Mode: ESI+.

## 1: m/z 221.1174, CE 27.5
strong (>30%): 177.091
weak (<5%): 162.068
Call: Composition C13H17O3+; not identified further. (p = 1.00).

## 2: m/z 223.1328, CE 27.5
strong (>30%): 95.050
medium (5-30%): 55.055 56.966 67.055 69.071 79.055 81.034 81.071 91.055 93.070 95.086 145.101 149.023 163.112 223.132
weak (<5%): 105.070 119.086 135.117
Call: Composition C13H19O3+; not identified further. (p = 0.99).

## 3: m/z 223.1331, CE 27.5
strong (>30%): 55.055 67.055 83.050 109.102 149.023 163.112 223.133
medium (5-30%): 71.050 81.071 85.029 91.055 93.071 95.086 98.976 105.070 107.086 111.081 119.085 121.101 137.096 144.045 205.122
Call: Composition C13H19O3+; not identified further. (p = 0.99).

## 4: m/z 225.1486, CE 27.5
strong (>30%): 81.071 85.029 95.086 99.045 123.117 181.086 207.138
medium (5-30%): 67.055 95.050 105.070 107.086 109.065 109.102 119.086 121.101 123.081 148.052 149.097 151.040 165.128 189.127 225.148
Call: Composition C13H21O3+; not identified further. (p = 1.00).

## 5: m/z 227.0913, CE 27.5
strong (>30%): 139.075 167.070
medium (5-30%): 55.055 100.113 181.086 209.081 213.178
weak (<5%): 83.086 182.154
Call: Likely formula C11H14O5 ([M+H]+, ion C11H15O5+). (p = 0.96).

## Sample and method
Source given for the study: Macadamia ternifolia
Mass spectrometer: Q Exactive
Dataset: Reference metabolome of Macadamia ternifolia, several tissues, redundant spectra removed
